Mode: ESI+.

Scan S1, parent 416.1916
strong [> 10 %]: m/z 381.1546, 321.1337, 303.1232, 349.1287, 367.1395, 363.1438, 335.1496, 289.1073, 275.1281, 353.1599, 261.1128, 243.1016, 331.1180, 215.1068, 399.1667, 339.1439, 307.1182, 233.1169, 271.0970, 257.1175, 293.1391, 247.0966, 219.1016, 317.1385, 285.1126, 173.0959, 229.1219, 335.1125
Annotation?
C19H30NO9+; most likely C19H26O9 as [M+NH4]+. No structure assigned. Eluted at 352 s.
Fragment ions: 173.0959 = C12H13O+ | 215.1068 = C14H15O2+ | 219.1016 = C13H15O3+ | 233.1169 = C14H17O3+ | 257.1175 = C16H17O3+ | 271.0970 = C16H15O4+ | 275.1281 = C16H19O4+ | 285.1126 = C17H17O4+ | 289.1073 = C16H17O5+ | 293.1391 = C16H21O5+ | 303.1232 = C17H19O5+ | 307.1182 = C16H19O6+ | 317.1385 = C18H21O5+ | 321.1337 = C17H21O6+ | 331.1180 = C18H19O6+ | 335.1125 = C17H19O7+ | 335.1496 = C18H23O6+ | 339.1439 = C17H23O7+ | 349.1287 = C18H21O7+ | 353.1599 = C18H25O7+ | 363.1438 = C19H23O7+ | 367.1395 = C18H23O8+ | 381.1546 = C19H25O8+ | 399.1667 = C19H27O9+

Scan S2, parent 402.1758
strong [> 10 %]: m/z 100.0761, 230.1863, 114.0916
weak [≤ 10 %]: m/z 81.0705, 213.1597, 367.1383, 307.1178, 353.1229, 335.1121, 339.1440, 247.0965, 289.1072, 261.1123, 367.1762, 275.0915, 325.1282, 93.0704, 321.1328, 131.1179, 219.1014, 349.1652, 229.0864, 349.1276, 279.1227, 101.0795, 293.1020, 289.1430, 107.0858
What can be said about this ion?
Ion formula C18H28NO9+; adduct and structure open. Eluted at 353 s.
Fragment ions: 81.0705 = C6H9+ | 307.1178 = C16H19O6+ | 339.1440 = C17H23O7+

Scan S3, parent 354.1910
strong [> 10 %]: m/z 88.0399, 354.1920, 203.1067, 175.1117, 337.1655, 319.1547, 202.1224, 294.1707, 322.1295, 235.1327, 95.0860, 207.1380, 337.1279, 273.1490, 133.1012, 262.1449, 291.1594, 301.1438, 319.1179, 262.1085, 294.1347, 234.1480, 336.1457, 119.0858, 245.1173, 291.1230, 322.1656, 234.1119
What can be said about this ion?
Ion formula C18H28NO6+; adduct and structure open. Eluted at 353 s.
Fragment ions: 88.0399 = C3H6NO2+ | 95.0860 = C7H11+ | 119.0858 = C9H11+ | 133.1012 = C10H13+ | 175.1117 = C12H15O+ | 202.1224 = C13H16NO+ | 203.1067 = C13H15O2+ | 207.1380 = C13H19O2+ | 235.1327 = C14H19O3+ | 245.1173 = C15H17O3+ | 262.1449 = C15H20NO3+ | 273.1490 = C17H21O3+ | 291.1230 = C16H19O5+ | 291.1594 = C17H23O4+ | 294.1347 = C15H20NO5+ | 294.1707 = C16H24NO4+ | 301.1438 = C18H21O4+ | 319.1547 = C18H23O5+ | 322.1656 = C17H24NO5+ | 337.1655 = C18H25O6+ | 354.1920 = C18H28NO6+ (precursor)

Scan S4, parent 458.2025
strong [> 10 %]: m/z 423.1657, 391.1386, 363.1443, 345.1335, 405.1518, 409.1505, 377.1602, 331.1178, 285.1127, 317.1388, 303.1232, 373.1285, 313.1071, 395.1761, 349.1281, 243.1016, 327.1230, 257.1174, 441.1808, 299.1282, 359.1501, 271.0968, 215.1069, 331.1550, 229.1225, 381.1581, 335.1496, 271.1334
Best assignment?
C21H32NO10+; most likely C21H28O10 as [M+NH4]+. No structure assigned. Eluted at 353 s.
Fragment ions: 215.1069 = C14H15O2+ | 229.1225 = C15H17O2+ | 243.1016 = C15H15O3+ | 299.1282 = C18H19O4+ | 313.1071 = C18H17O5+ | 317.1388 = C18H21O5+ | 327.1230 = C19H19O5+ | 331.1178 = C18H19O6+ | 331.1550 = C19H23O5+ | 335.1496 = C18H23O6+ | 345.1335 = C19H21O6+ | 359.1501 = C20H23O6+ | 363.1443 = C19H23O7+ | 373.1285 = C20H21O7+ | 377.1602 = C20H25O7+ | 409.1505 = C20H25O9+ | 423.1657 = C21H27O9+

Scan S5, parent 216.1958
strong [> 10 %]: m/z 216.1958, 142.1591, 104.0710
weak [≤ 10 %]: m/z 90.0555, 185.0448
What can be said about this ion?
C12H26NO2+; most likely C12H25NO2 as [M+H]+. No structure assigned. Class: Carboxylic acids and derivatives. Eluted at 353 s.
Fragment ions: 104.0710 = C4H10NO2+ | 142.1591 = C9H20N+ | 216.1958 = C12H26NO2+ (precursor)

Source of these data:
Source given for the study: environmental samples
Mass spectrometer: Q Exactive
Study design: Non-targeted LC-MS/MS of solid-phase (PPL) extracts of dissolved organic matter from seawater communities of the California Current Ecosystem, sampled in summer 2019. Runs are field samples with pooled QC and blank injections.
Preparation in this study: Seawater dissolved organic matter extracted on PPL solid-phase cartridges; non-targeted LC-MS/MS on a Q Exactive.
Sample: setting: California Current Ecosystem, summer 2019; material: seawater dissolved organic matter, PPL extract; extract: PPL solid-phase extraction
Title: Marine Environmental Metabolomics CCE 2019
